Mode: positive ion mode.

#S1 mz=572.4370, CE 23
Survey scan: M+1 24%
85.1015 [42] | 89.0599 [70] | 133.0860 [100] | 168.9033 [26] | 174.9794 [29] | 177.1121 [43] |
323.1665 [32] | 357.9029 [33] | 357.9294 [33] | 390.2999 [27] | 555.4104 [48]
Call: Likely formula C28H58O10 ([M+NH4]+, ion C28H62NO10+). (p = 0.91). Retention 26.8 min.
Structure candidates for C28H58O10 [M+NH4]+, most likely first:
CCCCCCCCCCOCCOCCOCCOCCOCCOCCOCCOCCOCCO 28%
CC(C)CCCCCCCOCCOCCOCCOCCOCCOCCOCCOCCOCCO 5%
other 67%
Annotated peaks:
85.1015 C6H13+
89.0599 C4H9O2+
133.0860 C6H13O3+
177.1121 C8H17O4+
555.4104 C28H59O10+ loss of NH3

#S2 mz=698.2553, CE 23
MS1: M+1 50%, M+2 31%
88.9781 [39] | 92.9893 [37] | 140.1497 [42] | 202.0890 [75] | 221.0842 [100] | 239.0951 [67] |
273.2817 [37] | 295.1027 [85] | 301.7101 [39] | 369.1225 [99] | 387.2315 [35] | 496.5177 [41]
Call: No confident match or formula. Retention 26.8 min.

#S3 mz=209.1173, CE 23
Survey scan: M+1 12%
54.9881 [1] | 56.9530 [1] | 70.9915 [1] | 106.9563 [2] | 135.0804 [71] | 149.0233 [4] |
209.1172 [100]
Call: Ion formula C12H17O3+; adduct and structure open. (p = 0.96). Retention 26.9 min.
Annotated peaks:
135.0804 C9H11O+ loss of C3H6O2
209.1172 C12H17O3+ precursor

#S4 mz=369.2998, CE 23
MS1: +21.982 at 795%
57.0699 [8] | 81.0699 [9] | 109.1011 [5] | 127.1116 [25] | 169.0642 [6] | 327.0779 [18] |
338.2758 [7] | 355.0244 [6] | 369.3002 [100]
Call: Ion formula C22H41O4+; adduct and structure open. (p = 0.98). Retention 26.9 min.
Annotated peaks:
57.0699 C4H9+
81.0699 C6H9+
109.1011 C8H13+
127.1116 C8H15O+
369.3002 C22H41O4+ precursor

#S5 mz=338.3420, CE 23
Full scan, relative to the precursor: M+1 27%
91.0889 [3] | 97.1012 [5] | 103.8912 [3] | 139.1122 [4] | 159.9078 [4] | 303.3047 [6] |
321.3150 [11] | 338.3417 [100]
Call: Ion formula C22H44NO+; adduct and structure open. (p = 0.99). Retention 26.9 min.
Annotated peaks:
97.1012 C7H13+
139.1122 C9H15O+ loss of C13H29N
303.3047 C22H39+ loss of H2O + NH3
321.3150 C22H41O+ loss of NH3
338.3417 C22H44NO+ precursor

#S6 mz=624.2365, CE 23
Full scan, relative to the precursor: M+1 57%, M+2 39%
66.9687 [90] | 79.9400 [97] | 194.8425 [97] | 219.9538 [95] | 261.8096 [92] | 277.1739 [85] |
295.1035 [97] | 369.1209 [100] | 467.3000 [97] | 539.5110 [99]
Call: Not annotated. Retention 26.9 min.

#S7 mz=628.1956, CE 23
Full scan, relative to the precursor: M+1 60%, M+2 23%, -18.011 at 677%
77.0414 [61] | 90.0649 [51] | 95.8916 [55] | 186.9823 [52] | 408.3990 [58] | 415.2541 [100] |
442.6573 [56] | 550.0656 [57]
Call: Not annotated. Retention 27.0 min.

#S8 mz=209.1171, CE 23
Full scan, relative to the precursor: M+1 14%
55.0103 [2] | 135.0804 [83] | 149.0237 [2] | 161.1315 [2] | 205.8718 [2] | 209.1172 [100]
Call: Ion formula C12H17O3+; adduct and structure open. (p = 0.98). Retention 27.1 min.
Annotated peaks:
135.0804 C9H11O+ loss of C3H6O2
209.1172 C12H17O3+ precursor

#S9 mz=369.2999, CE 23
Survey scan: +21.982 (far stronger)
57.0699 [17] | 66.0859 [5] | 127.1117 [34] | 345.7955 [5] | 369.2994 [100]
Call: Ion formula C22H41O4+; adduct and structure open. Class: Fatty Acyls. (p = 0.97). Retention 27.1 min.
Structure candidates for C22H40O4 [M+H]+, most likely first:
[2-(2-methylheptanoyloxy)cyclohexyl] 2-methylheptanoate, CCCCCC(C)C(=O)OC1CCCCC1OC(=O)C(C)CCCCC 14%
[2-(2-ethylhexanoyloxy)cyclohexyl] 2-ethylhexanoate, CCCCC(CC)C(=O)OC1CCCCC1OC(=O)C(CC)CCCC 9%
[(1R,2R)-2-octanoyloxycyclohexyl] octanoate, CCCCCCCC(=O)OC1CCCCC1OC(=O)CCCCCCC 6%
other 71%
Annotated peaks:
57.0699 C4H9+
127.1117 C8H15O+
369.2994 C22H41O4+ precursor

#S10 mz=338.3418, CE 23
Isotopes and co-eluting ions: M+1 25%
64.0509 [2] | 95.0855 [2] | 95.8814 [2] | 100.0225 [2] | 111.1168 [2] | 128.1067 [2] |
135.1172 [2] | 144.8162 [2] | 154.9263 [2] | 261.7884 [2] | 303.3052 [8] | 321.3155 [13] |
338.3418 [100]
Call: Likely formula C22H43NO ([M+H]+, ion C22H44NO+). (p = 0.84). Retention 27.1 min.
Annotated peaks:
95.0855 C7H11+
111.1168 C8H15+
128.1067 C7H14NO+
135.1172 C10H15+
303.3052 C22H39+ loss of H2O + NH3
321.3155 C22H41O+ loss of NH3
338.3418 C22H44NO+ precursor

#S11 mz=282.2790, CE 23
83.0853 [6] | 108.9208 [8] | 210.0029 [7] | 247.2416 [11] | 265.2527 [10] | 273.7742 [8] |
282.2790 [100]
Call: Ion formula C18H36NO+; adduct and structure open. (p = 0.98). Retention 27.1 min.
Annotated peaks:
83.0853 C6H11+ loss of C12H25NO
247.2416 C18H31+ loss of H2O + NH3
265.2527 C18H33O+ loss of NH3
282.2790 C18H36NO+ precursor

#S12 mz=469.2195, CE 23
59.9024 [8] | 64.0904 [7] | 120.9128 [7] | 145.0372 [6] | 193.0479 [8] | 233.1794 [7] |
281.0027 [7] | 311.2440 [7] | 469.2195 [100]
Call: No annotation. Retention 27.2 min.

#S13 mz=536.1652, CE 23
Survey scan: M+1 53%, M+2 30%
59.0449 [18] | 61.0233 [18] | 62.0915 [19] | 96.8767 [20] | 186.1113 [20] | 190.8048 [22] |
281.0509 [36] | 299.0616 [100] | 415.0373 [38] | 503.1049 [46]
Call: No confident match or formula. Retention 27.2 min.

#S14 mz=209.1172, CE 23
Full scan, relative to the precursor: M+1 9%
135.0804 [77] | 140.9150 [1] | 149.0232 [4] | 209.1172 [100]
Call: Ion formula C12H17O3+; adduct and structure open. (p = 0.98). Retention 27.2 min.
Annotated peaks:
135.0804 C9H11O+ loss of C3H6O2
209.1172 C12H17O3+ precursor

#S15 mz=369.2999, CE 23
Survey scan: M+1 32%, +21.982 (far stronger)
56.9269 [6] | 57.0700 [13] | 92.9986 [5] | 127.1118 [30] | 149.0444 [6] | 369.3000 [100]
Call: Ion formula C22H41O4+; adduct and structure open. (p = 0.91). Retention 27.2 min.
Structure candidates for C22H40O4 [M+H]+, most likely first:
[2-(2-ethylhexanoyloxy)cyclohexyl] 2-ethylhexanoate, CCCCC(CC)C(=O)OC1CCCCC1OC(=O)C(CC)CCCC 25%
[2-(2-methylheptanoyloxy)cyclohexyl] 2-methylheptanoate, CCCCCC(C)C(=O)OC1CCCCC1OC(=O)C(C)CCCCC 9%
[3-(2-ethylhexanoyloxy)cyclohexyl] 2-ethylhexanoate, CCCCC(CC)C(=O)OC1CCCC(OC(=O)C(CC)CCCC)C1 6%
[(1R,2R)-2-octanoyloxycyclohexyl] octanoate, CCCCCCCC(=O)OC1CCCCC1OC(=O)CCCCCCC 5%
other 55%
Annotated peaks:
57.0700 C4H9+
127.1118 C8H15O+
369.3000 C22H41O4+ precursor

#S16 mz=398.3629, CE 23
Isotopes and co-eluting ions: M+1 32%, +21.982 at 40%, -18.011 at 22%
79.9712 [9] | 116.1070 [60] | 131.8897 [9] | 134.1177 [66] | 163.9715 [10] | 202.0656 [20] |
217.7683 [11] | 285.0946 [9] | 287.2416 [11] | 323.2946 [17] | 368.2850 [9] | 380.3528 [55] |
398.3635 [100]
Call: Likely formula C24H47NO3 ([M+H]+, ion C24H48NO3+). (p = 0.94). Retention 27.3 min.
Annotated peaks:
116.1070 C6H14NO+
134.1177 C6H16NO2+
323.2946 C21H39O2+ loss of C3H9NO
380.3528 C24H46NO2+ loss of H2O
398.3635 C24H48NO3+ precursor

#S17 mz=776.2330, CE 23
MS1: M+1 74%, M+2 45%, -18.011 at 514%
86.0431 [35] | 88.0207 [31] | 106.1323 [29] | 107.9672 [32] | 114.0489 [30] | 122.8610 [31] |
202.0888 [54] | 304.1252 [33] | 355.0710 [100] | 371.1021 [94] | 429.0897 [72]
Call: Unassigned. Retention 27.4 min.

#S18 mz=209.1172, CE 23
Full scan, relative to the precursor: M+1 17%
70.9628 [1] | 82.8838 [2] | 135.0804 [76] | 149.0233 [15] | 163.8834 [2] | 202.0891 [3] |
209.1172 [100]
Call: Ion formula C12H17O3+; adduct and structure open. (p = 0.96). Retention 27.4 min.
Annotated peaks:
135.0804 C9H11O+ loss of C3H6O2
209.1172 C12H17O3+ precursor

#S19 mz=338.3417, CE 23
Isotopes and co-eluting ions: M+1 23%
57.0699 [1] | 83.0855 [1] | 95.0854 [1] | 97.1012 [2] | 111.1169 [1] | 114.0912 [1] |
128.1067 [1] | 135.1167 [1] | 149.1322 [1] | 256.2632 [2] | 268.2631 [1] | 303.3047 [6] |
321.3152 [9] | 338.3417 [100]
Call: Likely formula C22H43NO ([M+H]+, ion C22H44NO+). Class: Fatty Acyls. (p = 0.99). Retention 27.4 min.
Annotated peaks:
57.0699 C4H9+
83.0855 C6H11+
95.0854 C7H11+
97.1012 C7H13+
111.1169 C8H15+
114.0912 C6H12NO+
128.1067 C7H14NO+
135.1167 C10H15+
149.1322 C11H17+ loss of C11H27NO
256.2632 C16H34NO+ loss of C6H10
268.2631 C17H34NO+ loss of C5H10
303.3047 C22H39+ loss of H2O + NH3
321.3152 C22H41O+ loss of NH3
338.3417 C22H44NO+ precursor

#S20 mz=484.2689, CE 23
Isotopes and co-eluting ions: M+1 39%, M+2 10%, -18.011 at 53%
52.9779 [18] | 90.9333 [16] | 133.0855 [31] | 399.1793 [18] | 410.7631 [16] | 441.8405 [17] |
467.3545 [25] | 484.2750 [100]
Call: Not annotated. Retention 27.5 min.

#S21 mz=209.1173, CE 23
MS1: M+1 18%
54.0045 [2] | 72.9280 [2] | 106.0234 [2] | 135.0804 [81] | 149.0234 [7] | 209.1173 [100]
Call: Ion formula C12H17O3+; adduct and structure open. (p = 0.98). Retention 27.6 min.
Annotated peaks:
135.0804 C9H11O+ loss of C3H6O2
209.1173 C12H17O3+ precursor

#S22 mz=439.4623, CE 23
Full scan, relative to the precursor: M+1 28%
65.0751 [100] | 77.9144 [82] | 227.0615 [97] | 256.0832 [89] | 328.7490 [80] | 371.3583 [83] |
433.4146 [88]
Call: Not annotated. Retention 27.6 min.

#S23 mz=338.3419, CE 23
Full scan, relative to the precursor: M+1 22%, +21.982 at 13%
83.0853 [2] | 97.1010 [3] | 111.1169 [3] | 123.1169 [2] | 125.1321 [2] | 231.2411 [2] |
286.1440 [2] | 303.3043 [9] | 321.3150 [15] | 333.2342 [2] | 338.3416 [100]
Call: Ion formula C22H44NO+; adduct and structure open. (p = 1.00). Retention 27.8 min.
Annotated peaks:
83.0853 C6H11+
97.1010 C7H13+
111.1169 C8H15+
123.1169 C9H15+
125.1321 C9H17+
303.3043 C22H39+ loss of H2O + NH3
321.3150 C22H41O+ loss of NH3
338.3416 C22H44NO+ precursor

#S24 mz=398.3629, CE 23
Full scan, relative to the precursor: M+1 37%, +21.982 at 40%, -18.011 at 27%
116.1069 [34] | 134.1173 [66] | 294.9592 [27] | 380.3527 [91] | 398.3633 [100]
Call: Ion formula C24H48NO3+; adduct and structure open. (p = 0.99). Retention 27.8 min.
Annotated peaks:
116.1069 C6H14NO+
134.1173 C6H16NO2+
380.3527 C24H46NO2+ loss of H2O
398.3633 C24H48NO3+ precursor

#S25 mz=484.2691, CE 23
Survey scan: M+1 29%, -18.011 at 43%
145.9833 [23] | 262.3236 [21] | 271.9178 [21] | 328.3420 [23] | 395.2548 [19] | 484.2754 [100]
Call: No annotation. Retention 27.9 min.

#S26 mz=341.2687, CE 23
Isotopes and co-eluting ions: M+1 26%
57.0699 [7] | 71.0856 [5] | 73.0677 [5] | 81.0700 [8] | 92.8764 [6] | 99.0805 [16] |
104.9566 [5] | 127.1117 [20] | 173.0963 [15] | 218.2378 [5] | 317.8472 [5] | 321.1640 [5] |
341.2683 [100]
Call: Ion formula C20H37O4+; adduct and structure open. (p = 0.98). Retention 27.9 min.
Annotated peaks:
57.0699 C4H9+
71.0856 C5H11+
81.0700 C6H9+
99.0805 C6H11O+
127.1117 C8H15O+
173.0963 C12H13O+ loss of C8H24O3
341.2683 C20H37O4+ precursor

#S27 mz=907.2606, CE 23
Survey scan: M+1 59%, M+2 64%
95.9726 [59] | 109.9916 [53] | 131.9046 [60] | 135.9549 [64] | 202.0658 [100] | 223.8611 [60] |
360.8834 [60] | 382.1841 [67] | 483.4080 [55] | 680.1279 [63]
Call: No annotation. Retention 28.0 min.

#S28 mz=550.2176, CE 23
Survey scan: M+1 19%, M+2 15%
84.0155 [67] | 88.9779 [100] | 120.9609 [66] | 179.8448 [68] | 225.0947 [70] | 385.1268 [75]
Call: Not annotated. Retention 28.0 min.

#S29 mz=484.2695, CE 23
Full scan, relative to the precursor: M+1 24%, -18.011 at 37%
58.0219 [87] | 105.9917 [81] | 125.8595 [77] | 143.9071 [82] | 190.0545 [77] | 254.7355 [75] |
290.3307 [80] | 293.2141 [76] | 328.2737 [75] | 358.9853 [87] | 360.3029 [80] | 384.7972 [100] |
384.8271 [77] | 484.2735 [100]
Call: No annotation. Retention 28.1 min.

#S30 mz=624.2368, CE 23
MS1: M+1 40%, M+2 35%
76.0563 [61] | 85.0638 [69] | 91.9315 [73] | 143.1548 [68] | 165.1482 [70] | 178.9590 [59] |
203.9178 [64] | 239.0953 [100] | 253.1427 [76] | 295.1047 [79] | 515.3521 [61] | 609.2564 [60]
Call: Unassigned. Retention 28.1 min.

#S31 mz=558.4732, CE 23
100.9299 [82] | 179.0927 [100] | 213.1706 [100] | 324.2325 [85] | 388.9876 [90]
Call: No annotation. Retention 28.3 min.

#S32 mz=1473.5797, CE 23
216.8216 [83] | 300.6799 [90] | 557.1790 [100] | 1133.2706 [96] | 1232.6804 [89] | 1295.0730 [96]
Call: Unassigned. Retention 28.4 min.

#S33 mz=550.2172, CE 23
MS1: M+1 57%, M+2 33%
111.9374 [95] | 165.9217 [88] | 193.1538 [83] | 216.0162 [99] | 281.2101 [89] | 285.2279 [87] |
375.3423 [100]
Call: Unknown. Retention 28.5 min.

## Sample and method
Species: Homo sapiens
MS platform: Thermo Orbitrap Exploris 240
Study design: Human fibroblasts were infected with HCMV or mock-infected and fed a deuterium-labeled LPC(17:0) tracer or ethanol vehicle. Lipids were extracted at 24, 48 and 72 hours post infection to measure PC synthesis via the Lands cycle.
Strain: HFF-hTERT fibroblasts
Time: 72 hours post infection
Material: cultured fibroblast cells
Treatment: HCMV infection (TB40/E-GFP)
Project: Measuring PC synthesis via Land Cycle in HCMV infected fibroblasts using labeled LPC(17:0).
